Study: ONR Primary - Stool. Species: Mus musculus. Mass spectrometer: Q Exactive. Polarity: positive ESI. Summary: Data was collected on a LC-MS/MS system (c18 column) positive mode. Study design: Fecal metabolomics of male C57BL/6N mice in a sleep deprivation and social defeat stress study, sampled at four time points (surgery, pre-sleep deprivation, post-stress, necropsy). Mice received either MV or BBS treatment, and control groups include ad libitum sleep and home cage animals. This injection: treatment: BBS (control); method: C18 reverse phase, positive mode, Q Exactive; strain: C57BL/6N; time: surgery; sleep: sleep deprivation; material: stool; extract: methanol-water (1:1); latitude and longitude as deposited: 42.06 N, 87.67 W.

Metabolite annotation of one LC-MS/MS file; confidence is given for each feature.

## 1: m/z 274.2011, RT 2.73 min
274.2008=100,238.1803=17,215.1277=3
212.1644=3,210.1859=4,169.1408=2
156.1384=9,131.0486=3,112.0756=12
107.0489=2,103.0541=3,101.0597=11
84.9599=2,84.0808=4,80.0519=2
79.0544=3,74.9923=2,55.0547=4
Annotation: The ion is C14H28NO4+. Likely class: Fatty Acyls. (p = 1.00)

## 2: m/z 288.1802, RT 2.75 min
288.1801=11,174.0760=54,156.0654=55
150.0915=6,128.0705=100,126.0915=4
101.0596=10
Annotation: Likely formula C14H25NO5 ([M+H]+, ion C14H26NO5+). (p = 0.90)

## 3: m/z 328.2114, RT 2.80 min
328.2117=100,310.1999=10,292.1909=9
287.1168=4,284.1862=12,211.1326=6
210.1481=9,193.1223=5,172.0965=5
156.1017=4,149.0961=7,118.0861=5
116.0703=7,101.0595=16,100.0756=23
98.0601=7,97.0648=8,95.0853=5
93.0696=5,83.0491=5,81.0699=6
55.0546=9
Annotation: The ion is C17H30NO5+. (p = 0.92)

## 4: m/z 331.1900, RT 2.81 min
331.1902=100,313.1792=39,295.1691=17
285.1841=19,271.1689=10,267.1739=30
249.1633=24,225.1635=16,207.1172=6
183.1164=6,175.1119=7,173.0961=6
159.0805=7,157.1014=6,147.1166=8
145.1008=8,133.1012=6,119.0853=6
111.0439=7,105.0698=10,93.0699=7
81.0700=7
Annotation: The ion is C20H27O4+. (p = 0.98)

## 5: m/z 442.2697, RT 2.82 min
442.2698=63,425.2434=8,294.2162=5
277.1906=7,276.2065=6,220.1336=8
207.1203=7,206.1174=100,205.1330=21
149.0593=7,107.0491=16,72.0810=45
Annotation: Likely formula C25H35N3O4 ([M+H]+, ion C25H36N3O4+). (p = 0.97).
Ranked candidates for C25H35N3O4 [M+H]+: 0.17 NCCCCN(CCCNC(=O)CCc1ccc(O)cc1)C(=O)CCc1ccc(O)cc1 (in silico) | 0.03 O=C(CCc1ccc(O)cc1)NCCCCNCCCNC(=O)CCc1ccc(O)cc1 (in silico) | 0.80 other

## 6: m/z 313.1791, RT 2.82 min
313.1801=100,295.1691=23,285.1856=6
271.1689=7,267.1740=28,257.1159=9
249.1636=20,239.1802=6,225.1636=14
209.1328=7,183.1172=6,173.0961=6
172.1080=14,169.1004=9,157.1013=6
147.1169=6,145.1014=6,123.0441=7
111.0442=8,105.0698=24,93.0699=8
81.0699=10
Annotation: The ion is C20H25O3+. (p = 1.00) Co-elutes with 4, which gives this ion as a fragment: possibly formed in the source.

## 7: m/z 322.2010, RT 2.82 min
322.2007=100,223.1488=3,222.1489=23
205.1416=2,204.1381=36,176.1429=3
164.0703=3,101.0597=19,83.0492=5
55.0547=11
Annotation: The ion is C18H28NO4+. (p = 1.00)

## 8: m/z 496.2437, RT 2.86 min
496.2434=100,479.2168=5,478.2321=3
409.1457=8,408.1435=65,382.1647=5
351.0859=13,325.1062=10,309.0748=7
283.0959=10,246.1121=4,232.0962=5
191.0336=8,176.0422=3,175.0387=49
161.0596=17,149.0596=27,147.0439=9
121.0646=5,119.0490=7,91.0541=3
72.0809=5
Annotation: Likely formula C27H33N3O6 ([M+H]+, ion C27H34N3O6+). (p = 0.97).
Ranked candidates for C27H33N3O6 [M+H]+: 0.07 COc1ccc2cc1Oc1cc(cc(OC)c1O)C=CC(=O)NCCCCNCCCNC(=O)C=C2 | 0.05 COc1cc2ccc1Oc1cc(cc(OC)c1O)C=CC(=O)NCCCCNCCCNC(=O)C=C2 (in silico) | 0.04 COc1c2ccc(c1OC)Oc1cc(ccc1O)C=CC(=O)NCCCNCCCCNC(=O)C=C2 | 0.84 other

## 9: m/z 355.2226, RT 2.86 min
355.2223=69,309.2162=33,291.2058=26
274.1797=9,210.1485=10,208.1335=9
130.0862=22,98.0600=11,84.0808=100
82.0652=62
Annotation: Tentative composition C18H31N2O5+. This ion alone may not settle the call. (p = 0.86)

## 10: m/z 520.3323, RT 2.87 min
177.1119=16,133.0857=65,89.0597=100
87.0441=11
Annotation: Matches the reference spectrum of undecaethylene glycol. Formula C22H46O12, ion [M+NH4]+, structure OCCOCCOCCOCCOCCOCCOCCOCCOCCOCCOCCO.

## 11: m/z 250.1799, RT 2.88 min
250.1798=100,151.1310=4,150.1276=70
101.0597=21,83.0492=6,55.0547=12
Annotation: The ion is C15H24NO2+. (p = 1.00)

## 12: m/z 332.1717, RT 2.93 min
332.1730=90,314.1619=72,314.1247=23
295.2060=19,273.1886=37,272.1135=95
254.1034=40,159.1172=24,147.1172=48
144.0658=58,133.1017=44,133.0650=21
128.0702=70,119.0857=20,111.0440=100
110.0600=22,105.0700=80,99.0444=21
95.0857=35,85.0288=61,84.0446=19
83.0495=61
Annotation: Formula C16H21N5O3 ([M+H]+), rings plus double bonds: 9. No structure assigned.

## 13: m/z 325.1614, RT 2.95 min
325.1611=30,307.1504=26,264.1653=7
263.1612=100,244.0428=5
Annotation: Likely formula C15H26O6 ([M+Na]+, ion C15H26NaO6+). (p = 0.98)

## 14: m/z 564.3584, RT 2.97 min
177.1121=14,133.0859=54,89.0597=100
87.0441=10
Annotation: C24H50O13, [M+NH4]+: dodecaethylene glycol or an isomer (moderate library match). OCCOCCOCCOCCOCCOCCOCCOCCOCCOCCOCCOCCO

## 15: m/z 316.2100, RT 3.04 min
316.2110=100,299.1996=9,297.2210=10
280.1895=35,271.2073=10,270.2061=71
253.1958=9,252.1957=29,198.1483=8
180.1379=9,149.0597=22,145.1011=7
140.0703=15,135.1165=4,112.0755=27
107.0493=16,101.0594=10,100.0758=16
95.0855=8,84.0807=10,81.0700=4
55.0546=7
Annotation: Likely formula C16H29NO5 ([M+H]+, ion C16H30NO5+). (p = 0.95)

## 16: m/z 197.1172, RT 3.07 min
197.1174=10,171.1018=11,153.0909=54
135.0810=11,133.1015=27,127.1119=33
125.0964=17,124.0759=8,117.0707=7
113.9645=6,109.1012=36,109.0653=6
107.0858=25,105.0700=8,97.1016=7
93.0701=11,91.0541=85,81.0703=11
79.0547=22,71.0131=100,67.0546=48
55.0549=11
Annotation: The ion is C11H17O3+. (p = 0.99)

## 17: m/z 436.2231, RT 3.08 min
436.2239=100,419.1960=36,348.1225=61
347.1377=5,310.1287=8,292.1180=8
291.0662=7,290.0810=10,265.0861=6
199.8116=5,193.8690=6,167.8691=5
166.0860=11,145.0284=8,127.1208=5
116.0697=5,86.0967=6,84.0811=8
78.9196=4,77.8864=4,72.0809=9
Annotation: Likely formula C25H29N3O4 ([M+H]+, ion C25H30N3O4+). (p = 0.93).
Ranked candidates for C25H29N3O4 [M+H]+: 0.22 Cadabicine, O=C1C=Cc2ccc(O)c(c2)Oc2ccc(cc2)C=CC(=O)NCCCNCCCCN1 | 0.06 O=C1C=Cc2ccc(cc2)Oc2cc(ccc2O)C=CC(=O)NCCCNCCCCN1 (in silico) | 0.72 other

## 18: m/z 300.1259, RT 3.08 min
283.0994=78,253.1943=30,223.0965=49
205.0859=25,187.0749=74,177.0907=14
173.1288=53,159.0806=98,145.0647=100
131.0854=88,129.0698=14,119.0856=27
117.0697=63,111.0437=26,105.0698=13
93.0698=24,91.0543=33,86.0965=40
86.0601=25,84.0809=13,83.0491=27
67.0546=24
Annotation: The ion is C14H22NO4S+. (p = 0.94)

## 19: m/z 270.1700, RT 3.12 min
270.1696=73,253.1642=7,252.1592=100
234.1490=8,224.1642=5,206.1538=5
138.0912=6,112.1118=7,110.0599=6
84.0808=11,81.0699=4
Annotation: The ion is C14H24NO4+. (p = 1.00).
Ranked candidates for C14H23NO4 [M+H]+: 0.14 O=C(O)CCCCCCCC(=O)C=CC=NCCO | 0.03 CCCCCCCC(O)=C1C(=O)C(CCO)N=C1O (in silico) | 0.83 other

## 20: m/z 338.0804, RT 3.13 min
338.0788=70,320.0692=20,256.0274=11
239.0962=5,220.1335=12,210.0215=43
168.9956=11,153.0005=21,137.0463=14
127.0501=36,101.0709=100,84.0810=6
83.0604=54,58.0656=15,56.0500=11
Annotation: Likely formula C14H15N3O5S ([M+H]+, ion C14H16N3O5S+). (p = 0.97)

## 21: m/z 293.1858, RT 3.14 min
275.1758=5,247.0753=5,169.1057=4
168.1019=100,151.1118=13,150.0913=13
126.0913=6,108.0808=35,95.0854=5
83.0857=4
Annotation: The ion is C16H25N2O3+. (p = 0.98)

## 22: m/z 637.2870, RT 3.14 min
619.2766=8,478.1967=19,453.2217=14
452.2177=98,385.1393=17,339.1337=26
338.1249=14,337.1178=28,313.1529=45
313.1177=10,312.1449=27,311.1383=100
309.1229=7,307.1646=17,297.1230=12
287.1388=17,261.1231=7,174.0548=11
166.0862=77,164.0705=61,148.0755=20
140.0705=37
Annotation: Likely formula C33H40N4O9 ([M+H]+, ion C33H41N4O9+). (p = 0.91).
Ranked candidates for C33H40N4O9 [M+H]+: 0.06 CC1=C(CCC(=O)O)C(=Cc2[nH]c(CC3NC(=O)C(C(O)CO)=C3C)c(C)c2CCC(=O)O)N=C1C=C1NC(=O)C(C)=C1CCO (in silico) | 0.04 Cc1c(C=O)[nH]c(Cc2[nH]c3c(c2C)C(=O)C(C(=O)O)C3c2[nH]c(CC3NC(=O)C(CO)C3C)c(C)c2CCC(=O)O)c1CCO (in silico) | 0.90 other

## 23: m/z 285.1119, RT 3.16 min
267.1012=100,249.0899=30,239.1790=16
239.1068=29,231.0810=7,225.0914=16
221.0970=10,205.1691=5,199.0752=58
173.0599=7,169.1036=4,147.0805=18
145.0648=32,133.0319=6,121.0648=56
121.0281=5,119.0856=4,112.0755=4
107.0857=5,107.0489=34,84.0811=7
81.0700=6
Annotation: Likely formula C17H16O4 ([M+H]+, ion C17H17O4+). (p = 0.95)

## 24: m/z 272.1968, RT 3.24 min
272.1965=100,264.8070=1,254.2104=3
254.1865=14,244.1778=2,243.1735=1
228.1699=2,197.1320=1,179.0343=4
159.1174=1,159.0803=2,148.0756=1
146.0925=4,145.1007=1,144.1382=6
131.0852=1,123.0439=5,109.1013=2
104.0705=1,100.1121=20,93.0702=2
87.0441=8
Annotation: Tentative composition C13H26N3O3+. (p = 0.82)

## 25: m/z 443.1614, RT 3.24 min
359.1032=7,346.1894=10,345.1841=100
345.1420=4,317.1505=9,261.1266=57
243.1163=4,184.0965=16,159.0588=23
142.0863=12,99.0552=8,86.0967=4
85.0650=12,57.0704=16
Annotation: Likely formula C16H31N2O8PS ([M+H]+, ion C16H32N2O8PS+). Likely class: Carboxylic acids and derivatives. (p = 0.92)
